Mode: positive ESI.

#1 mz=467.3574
strong (>30%): 89.059 [C4H9O2+] 133.085 [C6H13O3+] 327.200 [C14H31O8+]
medium (5-30%): 85.100 [C6H13+] 141.163 [C10H21+] 177.111 [C8H17O4+] 178.114 239.151 283.176 465.288
weak (<5%): 99.116 [C7H15+] 117.093 195.104 328.194
Ion formula C24H51O8+; adduct and structure open. This ion alone may not settle the call. Observed at 240 s.

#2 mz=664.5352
strong (>30%): 227.201 [C14H27O2+]
medium (5-30%): 228.204 664.533 [C36H74NO9+ (precursor)]
weak (<5%): 199.172 255.233
Ion C36H74NO9+, likely [M+NH4]+ of C36H70O9; structure open. Observed at 464 s.
Possible structures for C36H70O9 [M+NH4]+ (probability): 0.30 CCCCCCCCCCCC(=O)OCCOCCOCCOCCOCCOCCOC(=O)CCCCCCCCCCC; 0.70 not listed

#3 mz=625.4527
strong (>30%): 255.232 [C16H31O2+] 323.256 [C20H35O3+]
medium (5-30%): 89.059 [C4H9O2+] 133.086 [C6H13O3+] 256.235 324.260 623.376
weak (<5%): 177.113
Ion C32H65O11+, likely [M+H]+ of C32H64O11; structure open. Likely class: Fatty Acyls. Observed at 303 s.
Possible structures for C32H64O11 [M+H]+ (probability): 0.45 CCCCCCCCCCCCCC(=O)OCCOCCOCCOCCOCCOCCOCCOCCOCCO; 0.55 not listed

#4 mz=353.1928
strong (>30%): 195.122 [C8H19O5+] 353.193 [C17H30NaO6+ (precursor)]
medium (5-30%): 89.059 [C4H9O2+] 95.085 [C7H11+] 133.085 [C6H13O3+] 151.148 [C11H19+] 293.170 [C15H26NaO4+] 335.281 351.212
weak (<5%): 81.069 [C6H9+] 85.100 [C6H13+] 109.097 177.114 294.169
Ion C17H30NaO6+, likely [M+Na]+ of C17H30O6; structure open. Observed at 246 s.
Possible structures for C17H30O6 [M+Na]+ (probability): 0.05 CCCCCCCCC(OC(C)=O)C(COC(C)=O)OC(C)=O (in silico); 0.05 2,2-bis(acetyloxymethyl)nonyl acetate, CCCCCCCC(COC(C)=O)(COC(C)=O)COC(C)=O; 0.90 not listed

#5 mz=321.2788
strong (>30%): 321.278 [C21H37O2+ (precursor)]
medium (5-30%): 79.054 [C6H7+] 81.069 [C6H9+] 87.043 [C4H7O2+] 93.069 [C7H9+] 95.085 [C7H11+] 109.100 [C8H13+] 113.060 [C6H9O2+] 121.100 [C9H13+] 135.116 [C10H15+]
weak (<5%): 81.033 [C5H5O+] 91.053 [C7H7+] 107.084 303.269 [C21H35O+]
Ion formula C21H37O2+; adduct and structure open. Observed at 319 s.

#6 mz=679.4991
strong (>30%): 309.279 [C20H37O2+]
medium (5-30%): 89.059 [C4H9O2+] 133.086 [C6H13O3+] 310.282
weak (<5%): 177.112 311.288 676.468
Ion formula C36H71O11+; adduct and structure open. This ion alone may not settle the call. Observed at 347 s.

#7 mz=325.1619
strong (>30%): 325.161 [C15H26NaO6+ (precursor)]
medium (5-30%): 81.069 [C6H9+] 123.116 [C9H15+] 263.161 [C14H24NaO3+] 265.141 [C13H22NaO4+] 323.183
weak (<5%): 141.128 163.146 183.137 [C11H19O2+] 205.119 [C11H18NaO2+] 205.154 243.155 [C11H24NaO4+] 264.167 265.179
Ion C15H26NaO6+, likely [M+Na]+ of C15H26O6; structure open. Observed at 205 s.
Possible structures for C15H26O6 [M+Na]+ (probability): 0.08 2,2-bis(acetyloxymethyl)heptyl acetate, CCCCCC(COC(C)=O)(COC(C)=O)COC(C)=O; 0.08 (3,6-diacetyloxy-2,4-dimethylheptyl) acetate, CC(=O)OCC(C)C(OC(C)=O)C(C)CC(C)OC(C)=O; 0.84 not listed

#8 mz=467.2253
strong (>30%): 467.226 [C22H36NaO9+ (precursor)]
medium (5-30%): 105.070 [C8H9+] 119.084 147.117 [C11H15+] 171.137 [C10H19O2+] 407.205 [C22H31O7+] 409.184 465.207
weak (<5%): 91.052 93.069 [C7H9+] 148.119 287.158 345.165 [C18H26NaO5+] 408.206
Ion C22H36NaO9+, likely [M+Na]+ of C22H36O9; structure open. Observed at 197 s.

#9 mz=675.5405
strong (>30%): 227.201 [C14H27O2+] 255.232 [C16H31O2+]
medium (5-30%): 228.203 256.235
weak (<5%): 229.207 257.237
Ion formula C38H75O9+; adduct and structure open. This ion alone may not settle the call. Observed at 493 s.

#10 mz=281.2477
strong (>30%): 83.085 [C6H11+] 95.087 97.100 [C7H13+] 107.084 111.116 [C8H15+] 147.115 [C11H15+] 193.160 221.225 [C16H29+] 245.226 [C18H29+] 263.237 [C18H31O+]
medium (5-30%): 133.099 179.145 179.179 [C13H23+] 246.229
Ion formula C18H33O2+; adduct and structure open. Observed at 370 s.

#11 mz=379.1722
strong (>30%): 121.101 [C9H13+] 177.127 [C12H17O+] 237.149 [C14H21O3+] 319.152 379.171 [C18H28NaO7+ (precursor)]
medium (5-30%): 79.054 [C6H7+] 93.069 [C7H9+] 122.103 241.145 259.130 [C14H20NaO3+] 261.151 301.161 320.149 321.167
Ion C18H28NaO7+, likely [M+Na]+ of C18H28O7; structure open. Observed at 187 s.

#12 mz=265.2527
strong (>30%): 247.241 [C18H31+] 265.253 [C18H33O+ (precursor)]
medium (5-30%): 81.069 [C6H9+] 83.085 [C6H11+] 93.069 [C7H9+] 95.085 [C7H11+] 97.101 [C7H13+] 111.116 [C8H15+] 121.100 [C9H13+] 123.115 [C9H15+] 135.117 [C10H15+] 137.132 [C10H17+] 149.132 [C11H17+] 163.148 [C12H19+]
Ion formula C18H33O+; adduct and structure open. Observed at 303 s.

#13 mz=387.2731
strong (>30%): 205.131 [C10H18N2NaO+]
medium (5-30%): 178.121 [C9H14N4+•] 206.136
weak (<5%): 87.044 95.083 105.035 107.080 179.095 246.161 260.028 265.051 325.399 339.185 385.322
Ion formula C20H36N4NaO2+; adduct and structure open. Observed at 87 s.

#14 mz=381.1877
strong (>30%): 381.187 [C18H30NaO7+ (precursor)]
medium (5-30%): 93.070 [C7H9+] 121.101 [C9H13+] 179.140 [C10H20NaO+] 261.148 [C16H21O3+] 319.151 321.167 [C16H26NaO5+] 322.171 323.149 379.176
weak (<5%): 91.053 161.132 [C12H17+] 177.127 [C12H17O+] 237.153
Ion C18H30NaO7+, likely [M+Na]+ of C18H30O7; structure open. Observed at 189 s.
Possible structures for C18H30O7 [M+Na]+ (probability): 0.16 2-[6-(2,4-diacetyloxybutyl)-3-methyloxan-2-yl]ethyl acetate, CC(=O)OCCC(CC1CCC(C)C(CCOC(C)=O)O1)OC(C)=O; 0.84 not listed

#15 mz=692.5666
strong (>30%): 227.200 [C14H27O2+] 255.232 [C16H31O2+]
medium (5-30%): 228.205 256.235 692.565 [C38H78NO9+ (precursor)]
weak (<5%): 283.264
Ion C38H78NO9+, likely [M+NH4]+ of C38H74O9; structure open. Observed at 494 s.
Possible structures for C38H74O9 [M+NH4]+ (probability): 0.22 CCCCCCCCCCCCCC(=O)OCCOCCOCCOCCOCCOCCOC(=O)CCCCCCCCCCC (in silico); 0.78 not listed

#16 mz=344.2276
strong (>30%): 89.059 [C4H9O2+] 133.086 [C6H13O3+] 177.114 [C11H15NO+•] 327.201 [C14H31O8+]
medium (5-30%): 283.172 328.204
weak (<5%): 103.040 116.014 178.115 195.122 [C8H19O5+] 196.131 221.136 239.151 263.146
Ion formula C14H34NO8+; adduct and structure open. Likely class: Organooxygen compounds. Observed at 34 s.

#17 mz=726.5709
strong (>30%): 171.138 [C10H19O2+] 227.200 [C14H27O2+] 311.294 [C20H39O2+] 726.570 [C38H80NO11+ (precursor)]
medium (5-30%): 89.059 133.087 143.107 177.113 228.202 255.234 312.299 681.513 [C36H73O11+]
weak (<5%): 283.262 [C18H35O2+] 369.346
Ion C38H80NO11+, likely [M+NH4]+ of C38H76O11; structure open. Likely class: Fatty Acyls. Observed at 380 s.
Possible structures for C38H76O11 [M+NH4]+ (probability): 0.49 CCCCCCCCCCCCCCCCCC(=O)OCCOCCOCCOCCOCCOCCOCCOCCOCCOCC; 0.10 CCCCCCCCCCCCOCCOCCOCCOCCOCCOCCOCCOCCOCCOC(=O)CCCCCCC; 0.09 CCCCCCCCC=CCCCCCCCCOCCOCCOCCOCCOCCOCCOCCOCCOCCOCCO; 0.03 CCCCCCCCCCCC(=O)OCCOCCOCCOCCOCCOCCOCCOCCOCCOCCCCCCCC; 0.29 not listed

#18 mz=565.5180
strong (>30%): 265.253 [C18H33O+]
medium (5-30%): 81.030 83.084 93.070 [C7H9+] 95.083 97.097 138.133 143.142 [C9H19O+] 157.123 163.144 248.246 266.257 283.255 529.491
Ion formula C36H69O4+; adduct and structure open. Observed at 708 s.

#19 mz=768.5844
strong (>30%): 171.138 [C10H19O2+] 199.170 [C12H23O2+] 227.200 [C14H27O2+] 255.232 [C16H31O2+] 768.584 [C40H82NO12+ (precursor)]
medium (5-30%): 172.142 228.205 256.235
weak (<5%): 200.171
Ion C40H82NO12+, likely [M+NH4]+ of C40H78O12; structure open. Likely class: Glycerolipids. Observed at 410 s.
Possible structures for C40H78O12 [M+NH4]+ (probability): 0.44 CCCCCCCCCCCC(=O)OCCOCCOCCOCCOCCOCCOCCOCCOCCOC(=O)CCCCCCCCC; 0.08 CCCCCCCCCCCCCC(=O)OCCOCCOCCOCCOCCOCCOCCOCCOCCOC(=O)CCCCCCC (in silico); 0.48 not listed

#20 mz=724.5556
strong (>30%): 171.138 [C10H19O2+] 199.169 [C12H23O2+] 227.200 [C14H27O2+] 255.232 [C16H31O2+] 724.556 [C38H78NO11+ (precursor)]
medium (5-30%): 172.141 200.173 228.205 256.237 339.327 340.332
weak (<5%): 89.060 133.085 721.489
Ion C38H78NO11+, likely [M+NH4]+ of C38H74O11; structure open. Observed at 418 s.
Possible structures for C38H74O11 [M+NH4]+ (probability): 0.48 CCCCCCCCCCCC(=O)OCCOCCOCCOCCOCCOCCOCCOCCOC(=O)CCCCCCCCC; 0.06 CCCCCCCCCCCCCC(=O)OCCOCCOCCOCCOCCOCCOCCOCCOC(=O)CCCCCCC (in silico); 0.46 not listed

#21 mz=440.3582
strong (>30%): 89.060 [C4H9O2+] 133.087 283.175 [C12H27O7+] 299.261
medium (5-30%): 85.101 [C6H13+] 177.114 [C11H15NO+•] 203.180 [C15H23+] 221.137 [C10H21O5+] 239.150 284.178 379.209 423.332 [C22H47O7+] 438.259 440.360 [C22H50NO7+ (precursor)]
Ion formula C22H50NO7+; adduct and structure open. Observed at 242 s.

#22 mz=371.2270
strong (>30%): 89.059 [C4H9O2+] 133.085 [C6H13O3+] 177.112 [C8H17O4+]
medium (5-30%): 134.089 283.174 [C12H27O7+] 327.198 371.226 [C16H35O9+ (precursor)]
weak (<5%): 87.044 90.062 107.071 117.091 178.115 221.139 239.148
Ion formula C16H35O9+; adduct and structure open. Likely class: Organooxygen compounds. Observed at 37 s.

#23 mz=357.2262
strong (>30%): 95.085 [C7H11+] 121.101 [C9H13+] 135.117 [C10H15+] 177.163 [C13H21+]
medium (5-30%): 79.053 [C6H7+] 81.070 [C6H9+] 83.085 [C6H11+] 91.055 93.069 [C7H9+] 107.085 [C8H11+] 109.100 [C8H13+] 149.135 237.184 [C15H25O2+] 297.212
Ion C19H33O6+, likely [M+H]+ of C19H32O6; structure open. Observed at 236 s.

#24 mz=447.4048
strong (>30%): 89.060 133.085 177.113 195.120 447.405 [C26H55O5+ (precursor)]
medium (5-30%): 81.069 [C6H9+] 91.075 [C4H11O2+] 95.084 [C7H11+] 97.099 99.118 107.071 113.134 151.098 253.286
Ion C26H55O5+, likely [M+H]+ of C26H54O5; structure open. Observed at 433 s.
Possible structures for C26H54O5 [M+H]+ (probability): 0.49 2-[2-[2-(2-octadecoxyethoxy)ethoxy]ethoxy]ethanol, CCCCCCCCCCCCCCCCCCOCCOCCOCCOCCO; 0.51 not listed

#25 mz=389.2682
strong (>30%): 325.251 [C23H33O+] 371.258 [C24H35O3+]
medium (5-30%): 133.098 145.101 [C11H13+] 147.116 [C11H15+] 159.117 [C12H15+] 326.255 335.233 353.246 [C24H33O2+] 354.247 372.262
weak (<5%): 149.131 [C11H17+] 169.100 [C13H13+] 185.132 [C14H17+]
Ion formula C24H37O4+; adduct and structure open. Observed at 218 s.

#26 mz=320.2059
strong (>30%): 123.116 [C9H15+]
medium (5-30%): 79.055 [C6H7+] 81.068 124.116 163.149 183.135 243.157 [C13H23O4+] 244.161 261.141 263.171
weak (<5%): 85.065 [C5H9O+] 109.101 113.976 179.142
Ion C15H30NO6+, likely [M+NH4]+ of C15H26O6; structure open. Observed at 205 s.

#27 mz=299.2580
strong (>30%): 81.069 [C6H9+] 111.116 [C8H15+] 141.127 [C9H17O+] 253.252 [C17H33O+] 263.238 281.246 [C18H33O2+] 299.257 [C18H35O3+ (precursor)]
medium (5-30%): 83.086 [C6H11+] 95.085 [C7H11+] 97.100 [C7H13+] 109.100 [C8H13+] 123.116 [C9H15+] 137.133 245.225 [C18H29+]
Ion formula C18H35O3+; adduct and structure open. Observed at 312 s.

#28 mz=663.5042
strong (>30%): 171.138 [C10H19O2+] 255.232 [C16H31O2+]
medium (5-30%): 172.142 199.169 [C12H23O2+] 227.201 256.237
weak (<5%): 215.163 257.240
Ion formula C36H71O10+; adduct and structure open. This ion alone may not settle the call. Observed at 428 s.

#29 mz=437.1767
strong (>30%): 377.158 437.176 [C20H30NaO9+ (precursor)]
medium (5-30%): 119.084 [C9H11+] 133.100 [C10H13+] 175.112 [C12H15O+] 235.133 [C14H19O3+] 317.135 [C16H22NaO5+] 378.157 379.176
weak (<5%): 91.052 122.066 133.066 159.114 435.240
Ion C20H30NaO9+, likely [M+Na]+ of C20H30O9; structure open. Likely class: Carboxylic acids and derivatives. Observed at 175 s.
Possible structures for C20H30O9 [M+Na]+ (probability): 0.11 C=C(CCOC(C)=O)CC1CC(OC(C)=O)C(OC(C)=O)C(CCOC(C)=O)O1; 0.09 CC(=O)OC(C)CC(CC(CC1CC2CC(CC(=O)O2)O1)OC(C)=O)OC(C)=O (in silico); 0.05 CC(=O)OC(C)CC(CC(CC1CC(OC(C)=O)C=CO1)OC(C)=O)OC(C)=O (in silico); 0.04 C=CC(CC(COC(C)=O)OC(C)=O)OC(C=C)CC(COC(C)=O)OC(C)=O; 0.71 not listed

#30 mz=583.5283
strong (>30%): 265.253 [C18H33O+] 283.262 [C18H35O2+] 299.257 [C18H35O3+]
medium (5-30%): 81.070 [C6H9+] 95.084 97.100 [C7H13+] 121.100 [C9H13+] 135.115 149.132 [C11H17+] 153.126 [C10H17O+] 185.152 227.199 [C14H27O2+] 247.242 [C18H31+] 284.264
Ion C36H71O5+, likely [M+H]+ of C36H70O5; structure open. Likely class: Fatty Acyls. Observed at 509 s.
Possible structures for C36H70O5 [M+H]+ (probability): 0.13 12-(12-hydroxyoctadecanoyloxy)octadecanoic acid, CCCCCCC(O)CCCCCCCCCCC(=O)OC(CCCCCC)CCCCCCCCCCC(=O)O; 0.06 12-(7-hydroxyoctadecanoyloxy)octadecanoic acid, CCCCCCCCCCCC(O)CCCCCC(=O)OC(CCCCCC)CCCCCCCCCCC(=O)O; 0.81 not listed

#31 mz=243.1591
strong (>30%): 81.069 [C6H9+] 123.116 [C9H15+]
medium (5-30%): 95.085 [C7H11+] 124.121
weak (<5%): 82.072 183.140
Ion C13H23O4+, likely [M+H]+ of C13H22O4; structure open. Observed at 205 s.

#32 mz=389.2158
strong (>30%): 149.132 [C11H17+]
medium (5-30%): 79.053 [C6H7+] 93.069 [C7H9+] 107.085 [C8H11+] 121.102 [C9H13+] 150.135 329.193 [C17H29O6+] 355.261 373.272
weak (<5%): 95.083 119.084 123.117 133.101 [C10H13+] 163.146
Ion C19H33O8+, likely [M+H]+ of C19H32O8; structure open. Observed at 212 s.

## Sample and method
Organism or sample type: Homo sapiens
Acquired on: maXis
Study design: Fecal swab extracts from American Gut participants were profiled by untargeted LC-MS/MS. The design compares people who eat more than 30 types of plants per week with those who eat fewer than 10.
Material: feces (swab extract)
Extract: 90% ethanol-water
Title: AMG Veg 500 09222016
